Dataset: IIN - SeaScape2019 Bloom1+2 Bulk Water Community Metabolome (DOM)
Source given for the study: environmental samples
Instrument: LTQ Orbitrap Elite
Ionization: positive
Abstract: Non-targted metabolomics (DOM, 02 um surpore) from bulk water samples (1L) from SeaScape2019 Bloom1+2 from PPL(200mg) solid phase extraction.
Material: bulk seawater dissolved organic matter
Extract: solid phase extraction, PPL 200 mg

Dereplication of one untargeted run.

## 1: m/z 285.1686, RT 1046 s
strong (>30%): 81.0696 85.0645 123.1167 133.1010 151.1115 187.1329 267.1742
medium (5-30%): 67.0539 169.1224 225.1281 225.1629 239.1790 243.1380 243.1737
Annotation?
Composition C15H25O5+; not identified further. Estimated probability 0.99.
Peak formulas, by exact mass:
67.0539 C5H7+
81.0696 C6H9+
85.0645 C5H9O+
123.1167 C9H15+
133.1010 C10H13+
151.1115 C10H15O+
169.1224 C10H17O2+
187.1329 C10H19O3+

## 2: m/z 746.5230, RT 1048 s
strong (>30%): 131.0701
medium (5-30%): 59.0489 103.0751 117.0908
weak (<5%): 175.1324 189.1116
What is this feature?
Ion C36H76NO14+, likely [M+NH4]+ of C36H72O14; structure open. Estimated probability 0.94.
Peak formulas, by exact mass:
59.0489 C3H7O+
103.0751 C5H11O2+
117.0908 C6H13O2+
131.0701 C6H11O3+
Ranked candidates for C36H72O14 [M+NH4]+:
CC(O)COC(C)COC(C)COC(C)COC(C)COC(C)COC(C)COC(C)COC(C)COC(C)COC(C)COCCC(=O)O (0.16)
other (0.84)

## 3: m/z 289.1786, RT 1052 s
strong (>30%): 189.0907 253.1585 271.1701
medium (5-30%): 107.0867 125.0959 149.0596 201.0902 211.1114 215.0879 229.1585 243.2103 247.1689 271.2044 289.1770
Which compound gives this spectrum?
Ion C18H25O3+, likely [M+H]+ of C18H24O3; structure open. Estimated probability 0.91.
Peak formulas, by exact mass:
125.0959 C8H13O+
149.0596 C9H9O2+
189.0907 C12H13O2+
201.0902 C13H13O2+
211.1114 C15H15O+
229.1585 C16H21O+
247.1689 C16H23O2+
253.1585 C18H21O+
289.1770 C18H25O3+ (precursor)

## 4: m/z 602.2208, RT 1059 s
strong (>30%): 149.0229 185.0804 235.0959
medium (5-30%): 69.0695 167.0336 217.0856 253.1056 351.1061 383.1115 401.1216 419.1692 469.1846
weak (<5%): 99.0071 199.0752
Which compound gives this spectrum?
Ion C30H36NO12+, likely [M+NH4]+ of C30H32O12; structure open. Estimated probability 0.99.
Peak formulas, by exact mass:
69.0695 C5H9+
99.0071 C4H3O3+
149.0229 C8H5O3+
167.0336 C8H7O4+
185.0804 C9H13O4+
199.0752 C13H11O2+
217.0856 C13H13O3+
235.0959 C13H15O4+
253.1056 C13H17O5+
351.1061 C17H19O8+
383.1115 C21H19O7+
401.1216 C21H21O8+
419.1692 C22H27O8+
469.1846 C26H29O8+
Ranked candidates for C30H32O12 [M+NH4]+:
CC(C)(COC(=O)C=CC(=O)O)COC(=O)c1ccc(C(=O)OCC(C)(C)COC(=O)c2ccc(C(=O)O)cc2)cc1 (in silico) (0.12)
other (0.88)

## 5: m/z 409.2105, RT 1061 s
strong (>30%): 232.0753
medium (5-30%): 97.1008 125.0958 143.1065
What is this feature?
Ion C24H29N2O4+, likely [M+NH4]+ of C24H25NO4; structure open. Class: Benzene and substituted derivatives. Estimated probability 0.95.
Peak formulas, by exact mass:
97.1008 C7H13+
125.0958 C8H13O+
143.1065 C8H15O2+
232.0753 C16H10NO+
